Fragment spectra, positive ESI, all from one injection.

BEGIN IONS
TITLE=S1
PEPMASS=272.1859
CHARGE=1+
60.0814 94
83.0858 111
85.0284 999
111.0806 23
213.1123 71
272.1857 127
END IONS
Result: Fragments are those of a acylcarnitine. Mass fits CAR 7:1, C14H25NO4, as [M+H]+. The chain is known only by its carbons and double bonds.
Peak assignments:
60.0814 = C3H10N+
83.0858 = C6H11+
85.0284 = C4H5O2+
213.1123 = C11H17O4+ (C3H9N lost)
272.1857 = C14H26NO4+ precursor

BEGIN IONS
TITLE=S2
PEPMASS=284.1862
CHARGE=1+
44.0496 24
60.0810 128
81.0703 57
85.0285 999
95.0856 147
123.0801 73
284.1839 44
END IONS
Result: acylcarnitine; CAR 8:2; C15H25NO4; [M+H]+.
Peak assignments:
60.0810 = C3H10N+
81.0703 = C6H9+
85.0285 = C4H5O2+
95.0856 = C7H11+
123.0801 = C8H11O+
284.1839 = C15H26NO4+ precursor

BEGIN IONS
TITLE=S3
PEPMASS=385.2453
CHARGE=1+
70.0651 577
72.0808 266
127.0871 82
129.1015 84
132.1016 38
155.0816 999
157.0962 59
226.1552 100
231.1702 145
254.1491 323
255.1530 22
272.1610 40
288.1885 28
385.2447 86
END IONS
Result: Ion C18H33N4O5+, likely [M+H]+ of C18H32N4O5; structure open. Class: Polypeptides. Estimated probability 1.00.
Ranked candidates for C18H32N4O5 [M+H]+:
CC(C)CC(NC(=O)C(NC(=O)CNC(=O)C1CCCN1)C(C)C)C(=O)O (in silico): 0.10
CCC(C)C(NC(=O)C(NC(=O)CNC(=O)C1CCCN1)C(C)C)C(=O)O (in silico): 0.07
other: 0.83
Peak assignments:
70.0651 = C4H8N+
72.0808 = C4H10N+
127.0871 = C6H11N2O+
129.1015 = C6H13N2O+
155.0816 = C7H11N2O2+
157.0962 = C7H13N2O2+
226.1552 = C11H20N3O2+
231.1702 = C11H23N2O3+
254.1491 = C12H20N3O3+
272.1610 = C12H22N3O4+
385.2447 = C18H33N4O5+ precursor

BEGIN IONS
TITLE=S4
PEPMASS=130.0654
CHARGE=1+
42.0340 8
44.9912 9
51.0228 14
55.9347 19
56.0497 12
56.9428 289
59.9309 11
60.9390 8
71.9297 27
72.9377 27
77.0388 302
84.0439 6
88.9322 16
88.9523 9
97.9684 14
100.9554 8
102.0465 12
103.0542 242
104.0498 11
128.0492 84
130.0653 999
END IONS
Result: Composition C9H8N+; not identified further. May be an in-source fragment. Estimated probability 1.00.
Peak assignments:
51.0228 = C4H3+ (C5H5N lost)
77.0388 = C6H5+ (C3H3N lost)
103.0542 = C8H7+ (HCN lost)
130.0653 = C9H8N+ precursor

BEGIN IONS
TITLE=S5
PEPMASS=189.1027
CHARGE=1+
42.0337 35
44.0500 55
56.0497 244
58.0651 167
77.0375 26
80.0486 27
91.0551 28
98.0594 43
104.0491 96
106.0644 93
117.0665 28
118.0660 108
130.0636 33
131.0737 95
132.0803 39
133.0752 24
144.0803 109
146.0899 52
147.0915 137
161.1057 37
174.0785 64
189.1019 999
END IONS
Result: Tentative: Antipyrine (C11H12N2O, [M+H]+), Cc1cc(=O)n(-c2ccccc2)n1C, or a close isomer. (Organoheterocyclic compounds > Azoles). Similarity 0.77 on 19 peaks.
Peak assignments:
56.0497 = C3H6N+
58.0651 = C3H8N+
77.0375 = C6H5+
91.0551 = C7H7+ (C4H6N2O lost)
98.0594 = C5H8NO+ (C6H5N lost)
104.0491 = C7H6N+ (C4H7NO lost)
106.0644 = C7H8N+ (C4H5NO lost)
131.0737 = C9H9N+•
132.0803 = C9H10N+ (C2H3NO lost)
144.0803 = C10H10N+ (CH3NO lost)
147.0915 = C9H11N2+ (C2H2O lost)
174.0785 = C10H10N2O+•
189.1019 = C11H13N2O+ precursor

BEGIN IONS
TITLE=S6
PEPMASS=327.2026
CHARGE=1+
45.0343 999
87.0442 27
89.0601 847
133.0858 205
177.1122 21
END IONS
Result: Best structure, with high confidence: heptaethylene glycol, OCCOCCOCCOCCOCCOCCOCCO (C14H30O8, [M+H]+). Class: Organooxygen compounds. Estimated probability 0.92.
Ranked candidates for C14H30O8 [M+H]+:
heptaethylene glycol, OCCOCCOCCOCCOCCOCCOCCO: 0.92
other: 0.08
Peak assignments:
45.0343 = C2H5O+
89.0601 = C4H9O2+ (*CCOCCO)
133.0858 = C6H13O3+ (*CCOCCOCCO)

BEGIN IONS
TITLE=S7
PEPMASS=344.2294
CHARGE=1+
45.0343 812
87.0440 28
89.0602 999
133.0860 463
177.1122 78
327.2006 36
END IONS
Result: Best structure, with high confidence: heptaethylene glycol, OCCOCCOCCOCCOCCOCCOCCO (C14H30O8, [M+NH4]+). Class: Organooxygen compounds. Estimated probability 0.96.
Ranked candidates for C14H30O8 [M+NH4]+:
heptaethylene glycol, OCCOCCOCCOCCOCCOCCOCCO: 0.96
other: 0.04
Peak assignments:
45.0343 = C2H5O+
89.0602 = C4H9O2+ (*CCOCCO)
133.0860 = C6H13O3+ (*CCOCCOCCO)
177.1122 = C8H17O4+ (*CCOCCOCCOCCO)

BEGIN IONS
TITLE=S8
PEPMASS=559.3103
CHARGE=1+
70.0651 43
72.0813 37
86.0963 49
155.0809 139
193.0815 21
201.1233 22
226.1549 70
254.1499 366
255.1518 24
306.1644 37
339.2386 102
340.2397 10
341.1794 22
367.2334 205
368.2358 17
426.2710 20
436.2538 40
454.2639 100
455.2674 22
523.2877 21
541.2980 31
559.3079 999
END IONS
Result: Ion C24H43N6O9+, likely [M+H]+ of C24H42N6O9; structure open. Class: Polypeptides. Estimated probability 0.95.
Ranked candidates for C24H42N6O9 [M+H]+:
CC(C)CC(NC(=O)C(NC(=O)CNC(=O)C1CCCN1)C(C)C)C(=O)NC(CO)C(=O)NC(CO)C(=O)O: 0.23
CCC(C)C(NC(=O)C(NC(=O)CNC(=O)C1CCCN1)C(C)C)C(=O)NC(CO)C(=O)NC(CO)C(=O)O (in silico): 0.04
other: 0.73
Peak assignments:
70.0651 = C4H8N+
72.0813 = C4H10N+
86.0963 = C5H12N+
155.0809 = C7H11N2O2+
193.0815 = C6H13N2O5+
201.1233 = C9H17N2O3+
226.1549 = C11H20N3O2+
254.1499 = C12H20N3O3+
339.2386 = C17H31N4O3+
341.1794 = C14H29O9+
426.2710 = C20H36N5O5+
454.2639 = C21H36N5O6+
523.2877 = C24H39N6O7+ (2 H2O lost)
541.2980 = C24H41N6O8+ (H2O lost)
559.3079 = C24H43N6O9+ precursor

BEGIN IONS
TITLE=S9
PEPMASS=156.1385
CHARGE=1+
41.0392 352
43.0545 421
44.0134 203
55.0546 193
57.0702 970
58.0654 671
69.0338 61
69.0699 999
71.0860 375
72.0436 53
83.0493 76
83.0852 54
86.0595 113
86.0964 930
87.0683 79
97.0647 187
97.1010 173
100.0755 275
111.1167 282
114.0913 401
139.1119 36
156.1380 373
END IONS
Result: Ion C9H18NO+, likely [M+H]+ of C9H17NO; structure open. Estimated probability 0.96.
Peak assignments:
41.0392 = C3H5+
43.0545 = C3H7+
44.0134 = CH2NO+
55.0546 = C4H7+
57.0702 = C4H9+ (C5H9NO lost)
58.0654 = C3H8N+ (C6H10O lost)
69.0338 = C4H5O+ (C5H13N lost)
69.0699 = C5H9+ (C4H9NO lost)
71.0860 = C5H11+ (C4H7NO lost)
72.0436 = C3H6NO+ (C6H12 lost)
83.0493 = C5H7O+ (C4H11N lost)
83.0852 = C6H11+ (C3H7NO lost)
86.0595 = C4H8NO+ (C5H10 lost)
86.0964 = C5H12N+ (C4H6O lost)
97.0647 = C6H9O+ (C3H9N lost)
97.1010 = C7H13+ (C2H5NO lost)
100.0755 = C5H10NO+ (C4H8 lost)
111.1167 = C8H15+ (CH3NO lost)
114.0913 = C6H12NO+ (C3H6 lost)
156.1380 = C9H18NO+ precursor

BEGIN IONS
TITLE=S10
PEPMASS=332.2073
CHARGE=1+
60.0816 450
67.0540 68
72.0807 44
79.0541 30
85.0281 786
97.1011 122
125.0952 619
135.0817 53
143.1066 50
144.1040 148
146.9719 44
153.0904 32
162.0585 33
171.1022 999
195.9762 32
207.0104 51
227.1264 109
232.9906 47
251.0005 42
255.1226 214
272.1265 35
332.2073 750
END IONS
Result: CAR 9:1;O2, C16H29NO6, [M+H]+; acylcarnitine by its class-specific fragments.
Peak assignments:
60.0816 = C3H10N+
67.0540 = C5H7+
72.0807 = C4H10N+
85.0281 = C4H5O2+
97.1011 = C7H13+
125.0952 = C8H13O+
143.1066 = C8H15O2+
171.1022 = C9H15O3+
255.1226 = C13H19O5+ (C3H11NO lost)
332.2073 = C16H30NO6+ precursor

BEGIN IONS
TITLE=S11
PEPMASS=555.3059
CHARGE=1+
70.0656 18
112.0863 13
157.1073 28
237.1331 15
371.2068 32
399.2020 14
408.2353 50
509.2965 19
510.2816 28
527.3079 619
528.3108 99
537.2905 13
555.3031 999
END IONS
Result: Ion C27H39N8O5+, likely [M+H]+ of C27H38N8O5; structure open. Class: Carboxylic acids and derivatives. Estimated probability 0.96.
Ranked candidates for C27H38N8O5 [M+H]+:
N=C(N)NCCCC1NC(=O)C(Cc2ccccc2)NC(=O)CNC(=O)C2CCCN2C(=O)C2CCCN2C1=O (in silico): 0.07
N=C(N)NCCCC1NC(=O)C2CCCN2C(=O)C(Cc2ccccc2)NC(=O)CNC(=O)C2CCCN2C1=O (in silico): 0.05
N=C(N)NCCCC1NC(=O)C2CCCN2C(=O)CNC(=O)C2CCCN2C(=O)C(Cc2ccccc2)NC1=O (in silico): 0.03
other: 0.85
Peak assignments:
157.1073 = C6H13N4O+
371.2068 = C20H27N4O3+
408.2353 = C18H30N7O4+
510.2816 = C26H36N7O4+ (CH3NO lost)
527.3079 = C26H39N8O4+ (CO lost)
555.3031 = C27H39N8O5+ precursor

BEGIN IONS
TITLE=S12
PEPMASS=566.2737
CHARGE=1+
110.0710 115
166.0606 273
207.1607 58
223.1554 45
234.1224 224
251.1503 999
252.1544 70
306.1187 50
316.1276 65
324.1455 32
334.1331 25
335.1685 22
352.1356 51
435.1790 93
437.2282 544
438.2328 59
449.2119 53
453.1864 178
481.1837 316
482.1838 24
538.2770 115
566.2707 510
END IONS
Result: Ion C28H36N7O6+, likely [M+H]+ of C28H35N7O6; structure open. Class: Carboxylic acids and derivatives. Estimated probability 0.97.
Peak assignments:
110.0710 = C5H8N3+
166.0606 = C7H8N3O2+
207.1607 = C11H19N4+
223.1554 = C11H19N4O+
234.1224 = C10H14N6O+•
251.1503 = C12H19N4O2+
306.1187 = C13H16N5O4+
352.1356 = C13H18N7O5+
437.2282 = C23H29N6O3+
453.1864 = C22H25N6O5+
481.1837 = C23H25N6O6+ (C5H11N lost)
538.2770 = C27H36N7O5+ (CO lost)
566.2707 = C28H36N7O6+ precursor

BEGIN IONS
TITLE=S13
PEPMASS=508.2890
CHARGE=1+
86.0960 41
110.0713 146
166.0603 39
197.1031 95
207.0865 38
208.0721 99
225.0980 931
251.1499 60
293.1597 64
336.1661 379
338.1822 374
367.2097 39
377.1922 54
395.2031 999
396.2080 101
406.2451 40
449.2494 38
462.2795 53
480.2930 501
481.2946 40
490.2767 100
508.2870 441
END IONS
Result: Ion C23H38N7O6+, likely [M+H]+ of C23H37N7O6; structure open. Class: Carboxylic acids and derivatives. Estimated probability 0.98.
Peak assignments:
86.0960 = C5H12N+
110.0713 = C5H8N3+
197.1031 = C8H13N4O2+
208.0721 = C9H10N3O3+
225.0980 = C9H13N4O3+
251.1499 = C12H19N4O2+
293.1597 = C14H21N4O3+
336.1661 = C15H22N5O4+
338.1822 = C15H24N5O4+
377.1922 = C17H25N6O4+
395.2031 = C17H27N6O5+
406.2451 = C20H32N5O4+
480.2930 = C22H38N7O5+ (CO lost)
490.2767 = C23H36N7O5+ (H2O lost)
508.2870 = C23H38N7O6+ precursor

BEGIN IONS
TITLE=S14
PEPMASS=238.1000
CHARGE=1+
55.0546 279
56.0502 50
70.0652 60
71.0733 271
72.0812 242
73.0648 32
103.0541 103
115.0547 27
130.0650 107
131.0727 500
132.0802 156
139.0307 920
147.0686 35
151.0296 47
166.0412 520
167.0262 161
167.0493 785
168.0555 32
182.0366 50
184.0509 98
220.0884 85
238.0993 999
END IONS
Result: Composition C13H17ClNO+; not identified further. Class: Oxazinanes. Estimated probability 1.00.
Peak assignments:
55.0546 = C4H7+
56.0502 = C3H6N+
70.0652 = C4H8N+
72.0812 = C4H10N+
103.0541 = C8H7+
130.0650 = C9H8N+
131.0727 = C9H9N+•
132.0802 = C9H10N+
139.0307 = C8H8Cl+ (C5H9NO lost)
166.0412 = C9H9ClN+ (C4H8O lost)
167.0262 = C9H8ClO+ (C4H9N lost)
167.0493 = C9H10ClN+•
182.0366 = C9H9ClNO+ (C4H8 lost)
220.0884 = C13H15ClN+ (H2O lost)
238.0993 = C13H17ClNO+ precursor

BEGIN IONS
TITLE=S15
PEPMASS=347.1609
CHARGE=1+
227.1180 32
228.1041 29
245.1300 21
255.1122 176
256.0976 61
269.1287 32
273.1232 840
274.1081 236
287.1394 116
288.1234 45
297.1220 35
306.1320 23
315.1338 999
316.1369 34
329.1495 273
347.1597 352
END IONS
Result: Composition C18H23N2O5+; not identified further. Estimated probability 0.99.
Peak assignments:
255.1122 = C15H15N2O2+ (C3H8O3 lost)
273.1232 = C15H17N2O3+ (C3H6O2 lost)
287.1394 = C16H19N2O3+ (C2H4O2 lost)
288.1234 = C16H18NO4+ (C2H5NO lost)
315.1338 = C17H19N2O4+ (CH4O lost)
329.1495 = C18H21N2O4+ (H2O lost)
347.1597 = C18H23N2O5+ precursor

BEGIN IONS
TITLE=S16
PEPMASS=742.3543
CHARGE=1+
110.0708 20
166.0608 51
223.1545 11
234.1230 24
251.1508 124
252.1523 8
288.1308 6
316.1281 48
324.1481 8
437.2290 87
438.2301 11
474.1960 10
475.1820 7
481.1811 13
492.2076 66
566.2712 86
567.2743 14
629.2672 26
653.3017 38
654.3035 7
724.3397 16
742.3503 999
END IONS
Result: Ion C34H48N9O10+, likely [M+H]+ of C34H47N9O10; structure open. Class: Polypeptides. Estimated probability 0.97.
Peak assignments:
110.0708 = C5H8N3+
166.0608 = C7H8N3O2+
234.1230 = C12H16N3O2+
251.1508 = C12H19N4O2+
316.1281 = C16H18N3O4+
324.1481 = C22H18N3+
492.2076 = C22H30N5O8+
629.2672 = C28H37N8O9+
653.3017 = C31H41N8O8+ (C3H7NO2 lost)
724.3397 = C34H46N9O9+ (H2O lost)
742.3503 = C34H48N9O10+ precursor

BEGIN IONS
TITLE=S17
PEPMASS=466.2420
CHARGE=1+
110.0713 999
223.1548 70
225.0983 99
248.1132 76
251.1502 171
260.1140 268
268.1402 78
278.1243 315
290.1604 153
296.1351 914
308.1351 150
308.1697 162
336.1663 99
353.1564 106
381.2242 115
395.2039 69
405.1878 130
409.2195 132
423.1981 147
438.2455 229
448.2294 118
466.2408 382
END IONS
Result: Ion C20H32N7O6+, likely [M+H]+ of C20H31N7O6; structure open. Class: Carboxylic acids and derivatives. Estimated probability 0.96.
Peak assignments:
110.0713 = C5H8N3+
223.1548 = C11H19N4O+
225.0983 = C9H13N4O3+
251.1502 = C12H19N4O2+
260.1140 = C12H14N5O2+
268.1402 = C11H18N5O3+
278.1243 = C12H16N5O3+
296.1351 = C12H18N5O4+
308.1351 = C13H18N5O4+
336.1663 = C15H22N5O4+
353.1564 = C14H21N6O5+
381.2242 = C17H29N6O4+ (C3H3NO2 lost)
395.2039 = C17H27N6O5+ (C3H5NO lost)
405.1878 = C18H25N6O5+ (C2H7NO lost)
409.2195 = C18H29N6O5+ (C2H3NO lost)
423.1981 = C18H27N6O6+ (C2H5N lost)
438.2455 = C19H32N7O5+ (CO lost)
448.2294 = C20H30N7O5+ (H2O lost)
466.2408 = C20H32N7O6+ precursor

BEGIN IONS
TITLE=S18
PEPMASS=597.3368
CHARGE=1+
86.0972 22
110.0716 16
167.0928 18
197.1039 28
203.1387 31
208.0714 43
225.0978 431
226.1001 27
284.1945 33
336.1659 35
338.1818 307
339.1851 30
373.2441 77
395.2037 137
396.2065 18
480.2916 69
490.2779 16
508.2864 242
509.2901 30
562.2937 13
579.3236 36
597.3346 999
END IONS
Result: Ion C26H45N8O8+, likely [M+H]+ of C26H44N8O8; structure open. Class: Polypeptides. Estimated probability 0.91.
Peak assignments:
86.0972 = C5H12N+
167.0928 = C7H11N4O+
197.1039 = C8H13N4O2+
203.1387 = C9H19N2O3+
208.0714 = C9H10N3O3+
225.0978 = C9H13N4O3+
338.1818 = C15H24N5O4+
373.2441 = C17H33N4O5+
395.2037 = C17H27N6O5+
480.2916 = C22H38N7O5+
508.2864 = C23H38N7O6+ (C3H7NO2 lost)
579.3236 = C26H43N8O7+ (H2O lost)
597.3346 = C26H45N8O8+ precursor

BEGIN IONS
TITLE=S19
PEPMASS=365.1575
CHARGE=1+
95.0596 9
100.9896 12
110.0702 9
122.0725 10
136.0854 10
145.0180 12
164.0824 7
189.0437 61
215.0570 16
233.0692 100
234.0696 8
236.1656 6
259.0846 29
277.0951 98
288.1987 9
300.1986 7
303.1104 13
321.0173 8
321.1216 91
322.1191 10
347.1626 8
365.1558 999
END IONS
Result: Unassigned.

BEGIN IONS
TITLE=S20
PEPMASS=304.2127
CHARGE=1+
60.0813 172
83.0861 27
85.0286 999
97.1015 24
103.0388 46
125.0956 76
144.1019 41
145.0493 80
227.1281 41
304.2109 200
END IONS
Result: Fragments are those of a acylcarnitine. Mass fits CAR 8:0;O, C15H29NO5, as [M+H]+.
Peak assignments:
60.0813 = C3H10N+
85.0286 = C4H5O2+
103.0388 = C4H7O3+
125.0956 = C8H13O+
144.1019 = C7H14NO2+
145.0493 = C6H9O4+
227.1281 = C12H19O4+ (C3H11NO lost)
304.2109 = C15H30NO5+ precursor

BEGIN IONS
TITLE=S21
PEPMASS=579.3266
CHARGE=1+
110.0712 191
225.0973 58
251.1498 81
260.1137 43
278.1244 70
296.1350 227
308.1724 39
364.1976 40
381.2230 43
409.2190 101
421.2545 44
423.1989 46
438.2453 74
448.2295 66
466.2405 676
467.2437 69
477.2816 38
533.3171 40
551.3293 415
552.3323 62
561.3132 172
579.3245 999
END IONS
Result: Ion C26H43N8O7+, likely [M+H]+ of C26H42N8O7; structure open. Class: Carboxylic acids and derivatives. Estimated probability 0.95.
Peak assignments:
110.0712 = C5H8N3+
251.1498 = C12H19N4O2+
260.1137 = C12H14N5O2+
278.1244 = C12H16N5O3+
296.1350 = C12H18N5O4+
364.1976 = C17H26N5O4+
381.2230 = C17H29N6O4+
409.2190 = C18H29N6O5+
421.2545 = C20H33N6O4+
423.1989 = C18H27N6O6+
438.2453 = C19H32N7O5+
448.2295 = C20H30N7O5+
466.2405 = C20H32N7O6+
477.2816 = C23H37N6O5+
533.3171 = C25H41N8O5+ (CH2O2 lost)
551.3293 = C25H43N8O6+ (CO lost)
561.3132 = C26H41N8O6+ (H2O lost)
579.3245 = C26H43N8O7+ precursor

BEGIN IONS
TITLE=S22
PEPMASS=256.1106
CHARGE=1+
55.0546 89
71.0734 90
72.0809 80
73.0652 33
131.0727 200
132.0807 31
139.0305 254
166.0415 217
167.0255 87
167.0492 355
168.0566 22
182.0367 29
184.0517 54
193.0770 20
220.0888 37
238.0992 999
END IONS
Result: [M+H]+, C13H18ClNO2, CC1NC(C)(C)COC1(O)c1cccc(Cl)c1, Radafaxine [level 2]. Compound class: Organoheterocyclic compounds > Oxazinanes. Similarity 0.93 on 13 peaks.
Peak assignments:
55.0546 = C4H7+
72.0809 = C4H10N+
131.0727 = C9H9N+•
132.0807 = C9H10N+
139.0305 = C8H8Cl+
166.0415 = C9H9ClN+ (C4H10O2 lost)
167.0255 = C9H8ClO+ (C4H11NO lost)
167.0492 = C9H10ClN+•
182.0367 = C9H9ClNO+ (C4H10O lost)
184.0517 = C9H11ClNO+ (C4H8O lost)
220.0888 = C13H15ClN+ (2 H2O lost)
238.0992 = C13H17ClNO+ (H2O lost)

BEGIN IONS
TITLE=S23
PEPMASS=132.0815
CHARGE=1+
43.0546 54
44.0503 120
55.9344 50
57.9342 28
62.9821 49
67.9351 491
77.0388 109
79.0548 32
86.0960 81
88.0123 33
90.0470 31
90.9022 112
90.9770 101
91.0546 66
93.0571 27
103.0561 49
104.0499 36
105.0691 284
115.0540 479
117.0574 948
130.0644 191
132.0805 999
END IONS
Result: Composition C9H10N+; not identified further. Estimated probability 1.00.
Peak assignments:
43.0546 = C3H7+ (C6H3N lost)
44.0503 = C2H6N+ (C7H4 lost)
77.0388 = C6H5+ (C3H5N lost)
91.0546 = C7H7+ (C2H3N lost)
105.0691 = C8H9+ (HCN lost)
115.0540 = C9H7+ (NH3 lost)
117.0574 = C8H7N+•
132.0805 = C9H10N+ precursor

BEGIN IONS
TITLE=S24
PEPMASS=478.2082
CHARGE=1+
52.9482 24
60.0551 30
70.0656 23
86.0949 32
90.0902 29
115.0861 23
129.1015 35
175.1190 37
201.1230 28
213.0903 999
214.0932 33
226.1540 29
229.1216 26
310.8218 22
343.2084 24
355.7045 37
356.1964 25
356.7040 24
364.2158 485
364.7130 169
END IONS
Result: Unassigned.

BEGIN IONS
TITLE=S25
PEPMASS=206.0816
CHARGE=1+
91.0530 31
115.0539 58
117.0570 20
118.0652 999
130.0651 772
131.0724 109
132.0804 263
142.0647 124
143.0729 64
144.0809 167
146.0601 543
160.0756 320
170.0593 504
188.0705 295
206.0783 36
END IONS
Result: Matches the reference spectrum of Indolelactic acid. Formula C11H11NO3, ion [M+H]+, structure O=C(O)C(O)Cc1c[nH]c2ccccc12. (Organoheterocyclic compounds > Indoles and derivatives). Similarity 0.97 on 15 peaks.
Peak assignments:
115.0539 = C9H7+ (C2H5NO3 lost)
118.0652 = C8H8N+ (*c1c[nH]c2ccccc12)
130.0651 = C9H8N+ indolylmethyl (quinolinium)
131.0724 = C9H9N+•
132.0804 = C9H10N+ (*Cc1c[nH]c2ccccc12)
142.0647 = C10H8N+ (CH2O2 + H2O lost)
144.0809 = C10H10N+ (CH2O3 lost)
146.0601 = C9H8NO+ (C2H4O2 lost)
160.0756 = C10H10NO+ (CH2O2 lost)
170.0593 = C11H8NO+ (2 H2O lost)
188.0705 = C11H10NO2+ (H2O lost)

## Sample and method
Species: Homo sapiens
MS platform: 6545 Q-TOF LC/MS
Dose: 50 uL injection
Title: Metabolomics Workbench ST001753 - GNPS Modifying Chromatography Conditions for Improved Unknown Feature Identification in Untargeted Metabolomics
Keywords: GNPS
MassIVE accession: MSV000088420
